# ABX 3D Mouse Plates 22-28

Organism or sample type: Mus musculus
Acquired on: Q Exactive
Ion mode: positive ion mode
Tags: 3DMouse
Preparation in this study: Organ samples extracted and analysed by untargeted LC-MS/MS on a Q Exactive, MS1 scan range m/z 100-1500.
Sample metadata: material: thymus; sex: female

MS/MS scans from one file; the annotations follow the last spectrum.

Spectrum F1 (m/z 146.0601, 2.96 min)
strong [50-100%]:
118.0651 [C8H8N+ loss of CO]
medium [10-50%]:
122.0193; 146.0600 [C9H8NO+ (precursor)]
weak [0-10%]:
55.9349; 91.0543 [C7H7+ loss of C2HNO]; 97.0076; 104.0084; 119.0686; 123.0226; 124.0150; 128.9509
Spectrum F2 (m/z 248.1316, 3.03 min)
strong [50-100%]:
159.0840 [C8H15OS+ loss of C3H7NO2]
medium [10-50%]:
84.9597; 122.0271 [C3H8NO2S+]; 127.1118 [C8H15O+]; 192.9103
weak [0-10%]:
57.0339 [C3H5O+]; 76.0218 [C2H6NS+]; 81.0703 [C6H9+]; 97.8656; 99.0806 [C6H11O+]; 124.0867
Spectrum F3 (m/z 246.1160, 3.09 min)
strong [50-100%]:
246.1159 [C11H20NO3S+ (precursor)]
medium [10-50%]:
83.0857 [C6H11+]; 97.1012 [C7H13+]; 100.0394 [C4H6NO2+]; 125.0960 [C8H13O+]; 171.0849 [C9H15OS+ loss of C2H5NO2]; 189.1121; 200.1099 [C10H18NOS+ loss of CH2O2]; 217.0903 [C10H17O3S+ loss of CH3N]
weak [0-10%]:
55.0548 [C4H7+]; 57.0341 [C3H5O+]; 67.0547 [C5H7+]; 84.9597; 127.1120 [C8H15O+]
Spectrum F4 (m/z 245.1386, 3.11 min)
strong [50-100%]:
97.1012 [C7H13+]; 125.0961 [C8H13O+]; 189.1121 [C9H17O4+ loss of C3H4O]
medium [10-50%]:
55.0548 [C4H7+]; 57.0341 [C3H5O+]; 79.0545 [C6H7+]; 83.0857 [C6H11+]; 107.0857 [C8H11+]; 171.1016 [C9H15O3+ loss of C3H6O2]; 245.1384 [C12H21O5+ (precursor)]
weak [0-10%]:
67.0544 [C5H7+]; 81.0701 [C6H9+]; 126.1001; 135.0806 [C9H11O+]; 153.0910 [C9H13O2+ loss of C3H8O3]; 196.8707; 212.0745; 213.9197
Spectrum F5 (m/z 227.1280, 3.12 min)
strong [50-100%]:
125.0960 [C8H13O+]; 227.1282 [C12H19O4+ (precursor)]
medium [10-50%]:
55.0548 [C4H7+]; 67.0547 [C5H7+]; 97.1013 [C7H13+]; 189.1119 [C9H17O4+ loss of C3H2]
weak [0-10%]:
61.9257; 79.0542 [C6H7+]; 83.0858 [C6H11+]; 107.0852 [C8H11+]; 171.1014 [C9H15O3+ loss of C3H4O]; 176.7990; 203.0239; 208.9434

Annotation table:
F1 (146.0601): Composition C9H8NO+; not identified further. Class: Indoles and derivatives.
F2 (248.1316): C11H22NO3S+; most likely C11H21NO3S as [M+H]+. No structure assigned. Class: Carboxylic acids and derivatives.
Ranked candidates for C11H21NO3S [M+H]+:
- CCCCCC(=O)CCSCC(N)C(=O)O (in silico), p=0.10
- not listed, p=0.90
F3 (246.1160): Composition C11H20NO3S+; not identified further. Class: Carboxylic acids and derivatives.
F4 (245.1386): Composition C12H21O5+; not identified further.
F5 (227.1280): Composition C12H19O4+; not identified further.
